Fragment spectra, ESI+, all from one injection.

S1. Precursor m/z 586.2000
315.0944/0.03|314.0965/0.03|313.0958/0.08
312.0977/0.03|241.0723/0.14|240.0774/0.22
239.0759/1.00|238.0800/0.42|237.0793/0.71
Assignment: Not annotated. RT = 14.3 min

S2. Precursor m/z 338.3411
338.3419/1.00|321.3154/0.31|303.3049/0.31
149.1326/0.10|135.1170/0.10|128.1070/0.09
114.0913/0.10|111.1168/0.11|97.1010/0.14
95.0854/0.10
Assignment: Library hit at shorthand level: FA 22:1 amide | C22H43NO | [M+H]+. RT = 14.4 min.
Peak assignments: m/z 97.1010 C7H13+; m/z 111.1168 C8H15+; m/z 114.0913 C6H12NO+; m/z 128.1070 C7H14NO+; m/z 135.1170 C10H15+; m/z 149.1326 C11H17+ (C11H27NO lost); m/z 303.3049 C22H39+ (H2O + NH3 lost); m/z 321.3154 C22H41O+ (NH3 lost); m/z 338.3419 C22H44NO+ precursor

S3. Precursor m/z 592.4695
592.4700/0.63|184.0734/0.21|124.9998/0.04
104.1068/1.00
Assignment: Lipid LPC O-24:1 (C32H66NO6P, [M+H]+); chains and positions are not fixed. RT = 14.6 min.
Peak assignments: m/z 104.1068 C5H14NO+; m/z 184.0734 C5H15NO4P+; m/z 592.4700 C32H67NO6P+ precursor

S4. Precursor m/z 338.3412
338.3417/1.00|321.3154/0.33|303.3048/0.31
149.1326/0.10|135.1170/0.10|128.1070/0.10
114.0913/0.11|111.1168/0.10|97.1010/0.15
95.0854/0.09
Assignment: [M+H]+ of FA 22:1 amide, C22H43NO; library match, given at the level the spectrum supports. Compound class: fatty acid amide. RT = 14.7 min.
Peak assignments: m/z 97.1010 C7H13+; m/z 111.1168 C8H15+; m/z 114.0913 C6H12NO+; m/z 128.1070 C7H14NO+; m/z 135.1170 C10H15+; m/z 149.1326 C11H17+ (C11H27NO lost); m/z 303.3048 C22H39+ (H2O + NH3 lost); m/z 321.3154 C22H41O+ (NH3 lost); m/z 338.3417 C22H44NO+ precursor

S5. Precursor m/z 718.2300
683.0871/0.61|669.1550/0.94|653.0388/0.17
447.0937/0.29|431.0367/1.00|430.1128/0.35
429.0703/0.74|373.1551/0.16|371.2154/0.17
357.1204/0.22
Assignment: Not annotated. RT = 15.2 min

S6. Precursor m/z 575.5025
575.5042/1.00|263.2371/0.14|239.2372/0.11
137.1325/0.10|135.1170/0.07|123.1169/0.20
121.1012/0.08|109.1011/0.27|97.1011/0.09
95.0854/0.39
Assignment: Composition C37H67O4+; not identified further. RT = 15.3 min.
Peak assignments: m/z 95.0854 C7H11+; m/z 97.1011 C7H13+; m/z 109.1011 C8H13+; m/z 121.1012 C9H13+; m/z 123.1169 C9H15+; m/z 135.1170 C10H15+; m/z 137.1325 C10H17+; m/z 239.2372 C16H31O+; m/z 263.2371 C18H31O+; m/z 575.5042 C37H67O4+ precursor

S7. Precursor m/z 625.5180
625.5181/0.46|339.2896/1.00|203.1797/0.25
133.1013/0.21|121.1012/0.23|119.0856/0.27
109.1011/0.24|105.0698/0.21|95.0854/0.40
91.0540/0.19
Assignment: C41H69O4+; most likely C41H70O5 as [M+H-H2O]+. No structure assigned. Likely class: Glycerolipids. RT = 15.5 min.
Peak assignments: m/z 91.0540 C7H7+; m/z 95.0854 C7H11+; m/z 105.0698 C8H9+; m/z 109.1011 C8H13+; m/z 119.0856 C9H11+; m/z 121.1012 C9H13+; m/z 133.1013 C10H13+; m/z 203.1797 C15H23+; m/z 339.2896 C21H39O3+; m/z 625.5181 C41H69O4+ precursor

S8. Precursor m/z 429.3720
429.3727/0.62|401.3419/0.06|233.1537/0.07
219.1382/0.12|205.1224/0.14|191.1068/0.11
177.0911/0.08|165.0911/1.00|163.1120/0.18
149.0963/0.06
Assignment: Composition C29H49O2+; not identified further. Likely class: Prenol lipids. RT = 15.7 min.
Peak assignments: m/z 149.0963 C10H13O+; m/z 163.1120 C11H15O+; m/z 165.0911 C10H13O2+; m/z 177.0911 C11H13O2+; m/z 191.1068 C12H15O2+; m/z 205.1224 C13H17O2+; m/z 219.1382 C14H19O2+; m/z 233.1537 C15H21O2+ (C14H28 lost); m/z 401.3419 C27H45O2+ (C2H4 lost); m/z 429.3727 C29H49O2+ precursor

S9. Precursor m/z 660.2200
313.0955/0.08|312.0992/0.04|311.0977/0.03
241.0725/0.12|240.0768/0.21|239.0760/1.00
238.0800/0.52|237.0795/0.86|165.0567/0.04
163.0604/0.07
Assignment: Unknown. RT = 16.4 min

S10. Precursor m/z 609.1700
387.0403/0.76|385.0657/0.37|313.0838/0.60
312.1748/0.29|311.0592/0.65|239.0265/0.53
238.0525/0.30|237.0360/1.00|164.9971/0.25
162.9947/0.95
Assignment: Not annotated. RT = 16.4 min

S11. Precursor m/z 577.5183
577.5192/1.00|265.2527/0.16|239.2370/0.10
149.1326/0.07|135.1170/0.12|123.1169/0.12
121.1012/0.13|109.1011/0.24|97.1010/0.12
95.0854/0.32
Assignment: Composition C37H69O4+; not identified further. Likely class: Glycerolipids. RT = 16.7 min.
Peak assignments: m/z 95.0854 C7H11+; m/z 97.1010 C7H13+; m/z 109.1011 C8H13+; m/z 121.1012 C9H13+; m/z 123.1169 C9H15+; m/z 135.1170 C10H15+; m/z 149.1326 C11H17+; m/z 239.2370 C16H31O+; m/z 265.2527 C18H33O+; m/z 577.5192 C37H69O4+ precursor

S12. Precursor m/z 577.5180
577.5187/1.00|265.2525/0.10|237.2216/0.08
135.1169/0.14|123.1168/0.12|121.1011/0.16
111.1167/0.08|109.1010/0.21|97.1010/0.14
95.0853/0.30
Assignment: Composition C37H69O4+; not identified further. Likely class: Glycerolipids. RT = 16.9 min.
Peak assignments: m/z 95.0853 C7H11+; m/z 97.1010 C7H13+; m/z 109.1010 C8H13+; m/z 111.1167 C8H15+; m/z 121.1011 C9H13+; m/z 123.1168 C9H15+; m/z 135.1169 C10H15+; m/z 237.2216 C16H29O+; m/z 265.2525 C18H33O+; m/z 577.5187 C37H69O4+ precursor

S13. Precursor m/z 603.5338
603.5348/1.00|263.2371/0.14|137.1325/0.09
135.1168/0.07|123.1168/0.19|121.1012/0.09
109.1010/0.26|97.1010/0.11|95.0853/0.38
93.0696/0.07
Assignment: C39H71O4+; most likely C39H72O5 as [M+H-H2O]+. No structure assigned. Likely class: Glycerolipids. RT = 17.2 min.
Peak assignments: m/z 93.0696 C7H9+; m/z 95.0853 C7H11+; m/z 97.1010 C7H13+; m/z 109.1010 C8H13+; m/z 121.1012 C9H13+; m/z 123.1168 C9H15+; m/z 135.1168 C10H15+; m/z 137.1325 C10H17+; m/z 263.2371 C18H31O+; m/z 603.5348 C39H71O4+ precursor

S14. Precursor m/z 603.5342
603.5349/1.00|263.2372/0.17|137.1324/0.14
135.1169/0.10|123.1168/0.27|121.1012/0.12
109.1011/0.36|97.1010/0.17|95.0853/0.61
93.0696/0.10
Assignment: C39H71O4+; most likely C39H72O5 as [M+H-H2O]+. No structure assigned. RT = 17.4 min.
Peak assignments: m/z 93.0696 C7H9+; m/z 95.0853 C7H11+; m/z 97.1010 C7H13+; m/z 109.1011 C8H13+; m/z 121.1012 C9H13+; m/z 123.1168 C9H15+; m/z 135.1169 C10H15+; m/z 137.1324 C10H17+; m/z 263.2372 C18H31O+; m/z 603.5349 C39H71O4+ precursor

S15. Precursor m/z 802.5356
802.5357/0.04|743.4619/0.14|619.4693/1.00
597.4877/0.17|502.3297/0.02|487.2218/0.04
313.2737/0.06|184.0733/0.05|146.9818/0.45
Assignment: C44H78NNaO8P+; most likely C44H78NO8P as [M+Na]+. No structure assigned. Likely class: Glycerophospholipids. RT = 17.4 min.
Peak assignments: m/z 146.9818 C2H5NaO4P+; m/z 313.2737 C19H37O3+; m/z 487.2218 C25H37NaO6P+; m/z 597.4877 C39H65O4+; m/z 743.4619 C41H69NaO8P+ (C3H9N lost); m/z 802.5357 C44H78NNaO8P+ precursor

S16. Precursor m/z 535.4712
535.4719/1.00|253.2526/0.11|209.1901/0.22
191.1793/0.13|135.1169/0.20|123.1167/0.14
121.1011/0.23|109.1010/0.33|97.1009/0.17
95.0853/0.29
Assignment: Composition C34H63O4+; not identified further. RT = 17.9 min.
Peak assignments: m/z 95.0853 C7H11+; m/z 97.1009 C7H13+; m/z 109.1010 C8H13+; m/z 121.1011 C9H13+; m/z 123.1167 C9H15+; m/z 135.1169 C10H15+; m/z 191.1793 C14H23+; m/z 209.1901 C14H25O+; m/z 253.2526 C17H33O+; m/z 535.4719 C34H63O4+ precursor

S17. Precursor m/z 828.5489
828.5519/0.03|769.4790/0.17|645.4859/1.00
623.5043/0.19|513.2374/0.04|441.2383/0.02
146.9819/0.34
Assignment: C46H80NNaO8P+; most likely C46H80NO8P as [M+Na]+. No structure assigned. Likely class: Glycerophospholipids. RT = 18.2 min.
Peak assignments: m/z 146.9819 C2H5NaO4P+; m/z 623.5043 C41H67O4+; m/z 769.4790 C43H71NaO8P+ (C3H9N lost); m/z 828.5519 C46H80NNaO8P+ precursor

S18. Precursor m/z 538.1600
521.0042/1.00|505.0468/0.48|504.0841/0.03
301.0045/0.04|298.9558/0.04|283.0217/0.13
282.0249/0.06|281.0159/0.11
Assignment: Unknown. RT = 18.4 min

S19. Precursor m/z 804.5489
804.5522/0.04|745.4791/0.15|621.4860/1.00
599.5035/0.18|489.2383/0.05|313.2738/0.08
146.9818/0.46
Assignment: C44H80NNaO8P+; most likely C44H80NO8P as [M+Na]+. No structure assigned. Likely class: Glycerophospholipids. RT = 18.6 min.
Peak assignments: m/z 146.9818 C2H5NaO4P+; m/z 313.2738 C19H37O3+; m/z 489.2383 C25H39NaO6P+; m/z 599.5035 C39H67O4+; m/z 745.4791 C41H71NaO8P+ (C3H9N lost); m/z 804.5522 C44H80NNaO8P+ precursor

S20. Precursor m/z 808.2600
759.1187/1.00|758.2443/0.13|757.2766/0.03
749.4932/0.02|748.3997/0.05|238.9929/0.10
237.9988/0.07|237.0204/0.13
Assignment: No confident match or formula. RT = 20.1 min

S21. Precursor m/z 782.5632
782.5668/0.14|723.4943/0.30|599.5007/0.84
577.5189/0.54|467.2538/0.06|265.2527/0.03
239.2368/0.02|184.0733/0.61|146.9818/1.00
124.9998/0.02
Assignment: Lipid PC 34:1 (C42H82NO8P, [M+Na]+); chains and positions are not fixed. RT = 20.5 min.
Peak assignments: m/z 146.9818 C2H5NaO4P+; m/z 467.2538 C23H41NaO6P+; m/z 577.5189 C37H69O4+; m/z 723.4943 C39H73NaO8P+ (C3H9N lost); m/z 782.5668 C42H82NNaO8P+ precursor

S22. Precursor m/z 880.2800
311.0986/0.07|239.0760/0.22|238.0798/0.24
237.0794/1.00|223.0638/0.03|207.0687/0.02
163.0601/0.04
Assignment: No confident match or formula. RT = 21.6 min

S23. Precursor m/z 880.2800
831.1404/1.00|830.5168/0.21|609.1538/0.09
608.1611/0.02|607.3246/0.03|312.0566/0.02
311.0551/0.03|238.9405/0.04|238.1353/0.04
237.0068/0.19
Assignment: Unknown. RT = 21.6 min

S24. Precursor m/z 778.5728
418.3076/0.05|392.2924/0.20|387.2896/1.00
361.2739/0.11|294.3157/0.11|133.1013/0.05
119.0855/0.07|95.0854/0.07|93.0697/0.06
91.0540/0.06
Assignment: Composition C45H81NO7P+; not identified further. Likely class: Glycerophospholipids. RT = 21.9 min.
Peak assignments: m/z 91.0540 C7H7+; m/z 93.0697 C7H9+; m/z 95.0854 C7H11+; m/z 119.0855 C9H11+; m/z 133.1013 C10H13+; m/z 294.3157 C20H40N+; m/z 361.2739 C23H37O3+; m/z 387.2896 C25H39O3+; m/z 392.2924 C20H43NO4P+; m/z 418.3076 C22H45NO4P+

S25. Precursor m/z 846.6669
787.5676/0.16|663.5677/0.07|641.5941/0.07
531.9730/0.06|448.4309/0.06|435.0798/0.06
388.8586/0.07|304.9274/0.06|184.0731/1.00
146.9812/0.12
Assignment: No confident match or formula. RT = 22.1 min

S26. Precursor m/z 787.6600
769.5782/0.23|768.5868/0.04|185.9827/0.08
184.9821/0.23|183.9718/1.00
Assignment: Unknown. RT = 22.3 min

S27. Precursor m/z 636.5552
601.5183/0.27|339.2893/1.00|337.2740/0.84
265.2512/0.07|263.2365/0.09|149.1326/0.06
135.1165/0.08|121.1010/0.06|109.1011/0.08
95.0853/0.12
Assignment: Lipid: DG 18:1_18:2 (C39H70O5, [M+NH4]+). RT = 22.3 min.
Peak assignments: m/z 95.0853 C7H11+; m/z 109.1011 C8H13+; m/z 121.1010 C9H13+; m/z 135.1165 C10H15+; m/z 149.1326 C11H17+; m/z 263.2365 C18H31O+; m/z 337.2740 C21H37O3+; m/z 339.2893 C21H39O3+; m/z 601.5183 C39H69O4+ (H2O + NH3 lost)

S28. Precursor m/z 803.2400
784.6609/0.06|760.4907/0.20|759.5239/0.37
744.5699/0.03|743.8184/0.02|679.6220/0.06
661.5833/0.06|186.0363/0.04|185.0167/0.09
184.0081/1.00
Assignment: Unassigned. RT = 22.7 min

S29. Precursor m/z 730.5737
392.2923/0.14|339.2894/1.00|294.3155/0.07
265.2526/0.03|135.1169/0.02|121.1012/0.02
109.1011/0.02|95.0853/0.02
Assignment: Composition C41H81NO7P+; not identified further. Likely class: Glycerophospholipids. RT = 22.9 min.
Peak assignments: m/z 294.3155 C20H40N+; m/z 339.2894 C21H39O3+; m/z 392.2923 C20H43NO4P+

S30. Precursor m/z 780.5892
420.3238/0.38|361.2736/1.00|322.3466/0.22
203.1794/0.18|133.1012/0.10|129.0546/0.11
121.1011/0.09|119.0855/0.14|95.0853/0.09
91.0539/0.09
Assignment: Composition C45H83NO7P+; not identified further. Likely class: Glycerophospholipids. RT = 23.0 min.
Peak assignments: m/z 91.0539 C7H7+; m/z 95.0853 C7H11+; m/z 119.0855 C9H11+; m/z 121.1011 C9H13+; m/z 129.0546 C6H9O3+; m/z 133.1012 C10H13+; m/z 203.1794 C15H23+; m/z 322.3466 C22H44N+; m/z 361.2736 C23H37O3+; m/z 420.3238 C22H47NO4P+

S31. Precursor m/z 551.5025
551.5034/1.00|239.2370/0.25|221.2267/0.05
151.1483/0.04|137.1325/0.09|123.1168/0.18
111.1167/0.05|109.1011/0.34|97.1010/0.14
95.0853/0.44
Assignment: Composition C35H67O4+; not identified further. Likely class: Glycerolipids. RT = 23.1 min.
Peak assignments: m/z 95.0853 C7H11+; m/z 97.1010 C7H13+; m/z 109.1011 C8H13+; m/z 111.1167 C8H15+; m/z 123.1168 C9H15+; m/z 137.1325 C10H17+; m/z 151.1483 C11H19+; m/z 221.2267 C16H29+; m/z 239.2370 C16H31O+; m/z 551.5034 C35H67O4+ precursor

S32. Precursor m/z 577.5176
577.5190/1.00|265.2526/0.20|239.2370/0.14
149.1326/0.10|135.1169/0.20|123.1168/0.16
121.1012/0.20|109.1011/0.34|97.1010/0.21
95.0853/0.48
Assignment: Composition C37H69O4+; not identified further. Likely class: Glycerolipids. RT = 23.2 min.
Peak assignments: m/z 95.0853 C7H11+; m/z 97.1010 C7H13+; m/z 109.1011 C8H13+; m/z 121.1012 C9H13+; m/z 123.1168 C9H15+; m/z 135.1169 C10H15+; m/z 149.1326 C11H17+; m/z 239.2370 C16H31O+; m/z 265.2526 C18H33O+; m/z 577.5190 C37H69O4+ precursor

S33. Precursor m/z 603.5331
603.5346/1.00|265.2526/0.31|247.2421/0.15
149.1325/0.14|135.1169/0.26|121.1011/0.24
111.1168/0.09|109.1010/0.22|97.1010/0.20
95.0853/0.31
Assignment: C39H71O4+; most likely C39H72O5 as [M+H-H2O]+. No structure assigned. Likely class: Glycerolipids. RT = 23.3 min.
Peak assignments: m/z 95.0853 C7H11+; m/z 97.1010 C7H13+; m/z 109.1010 C8H13+; m/z 111.1168 C8H15+; m/z 121.1011 C9H13+; m/z 135.1169 C10H15+; m/z 149.1325 C11H17+; m/z 247.2421 C18H31+; m/z 265.2526 C18H33O+; m/z 603.5346 C39H71O4+ precursor

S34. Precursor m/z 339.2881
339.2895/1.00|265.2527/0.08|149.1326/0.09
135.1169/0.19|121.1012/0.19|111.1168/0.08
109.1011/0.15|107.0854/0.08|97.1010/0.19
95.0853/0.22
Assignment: Composition C21H39O3+; not identified further. RT = 23.3 min.
Peak assignments: m/z 95.0853 C7H11+; m/z 97.1010 C7H13+; m/z 107.0854 C8H11+; m/z 109.1011 C8H13+; m/z 111.1168 C8H15+; m/z 121.1012 C9H13+; m/z 135.1169 C10H15+; m/z 149.1326 C11H17+ (C10H22O3 lost); m/z 265.2527 C18H33O+ (C3H6O2 lost); m/z 339.2895 C21H39O3+ precursor

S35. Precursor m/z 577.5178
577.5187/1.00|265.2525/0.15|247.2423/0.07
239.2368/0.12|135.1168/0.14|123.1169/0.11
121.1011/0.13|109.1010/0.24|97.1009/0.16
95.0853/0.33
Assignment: Composition C37H69O4+; not identified further. Likely class: Glycerolipids. RT = 23.3 min.
Peak assignments: m/z 95.0853 C7H11+; m/z 97.1009 C7H13+; m/z 109.1010 C8H13+; m/z 121.1011 C9H13+; m/z 123.1169 C9H15+; m/z 135.1168 C10H15+; m/z 239.2368 C16H31O+; m/z 247.2423 C18H31+; m/z 265.2525 C18H33O+; m/z 577.5187 C37H69O4+ precursor

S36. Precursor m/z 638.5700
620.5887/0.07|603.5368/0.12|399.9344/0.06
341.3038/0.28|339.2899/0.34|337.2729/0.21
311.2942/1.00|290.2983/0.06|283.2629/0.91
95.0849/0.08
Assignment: DG 36:2, C39H72O5, [M+NH4]+; diacylglycerol by its class-specific fragments. Sum composition; the individual chains are not resolved. RT = 23.5 min.
Peak assignments: m/z 95.0849 C7H11+; m/z 283.2629 C18H35O2+; m/z 311.2942 C20H39O2+; m/z 337.2729 C21H37O3+; m/z 339.2899 C21H39O3+; m/z 341.3038 C21H41O3+; m/z 603.5368 C39H71O4+ (H2O + NH3 lost)

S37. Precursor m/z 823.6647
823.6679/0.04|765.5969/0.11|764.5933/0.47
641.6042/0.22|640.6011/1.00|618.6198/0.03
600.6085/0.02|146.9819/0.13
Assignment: C46H93N2NaO6P+; most likely C46H93N2O6P as [M+Na]+. No structure assigned. RT = 23.7 min.
Peak assignments: m/z 146.9819 C2H5NaO4P+; m/z 764.5933 C43H84NNaO6P+ (C3H9N lost); m/z 823.6679 C46H93N2NaO6P+ precursor

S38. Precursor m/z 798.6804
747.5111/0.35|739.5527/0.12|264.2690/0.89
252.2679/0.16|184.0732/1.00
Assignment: Head-group and chain ions give hexosylceramide: HexCer 18:1;O2/23:0, C47H91NO8, [M+H]+. RT = 24.0 min.
Peak assignments: m/z 252.2679 C17H34N+; m/z 264.2690 C18H34N+

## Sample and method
Instrument: LTQ Velos ETD
Sample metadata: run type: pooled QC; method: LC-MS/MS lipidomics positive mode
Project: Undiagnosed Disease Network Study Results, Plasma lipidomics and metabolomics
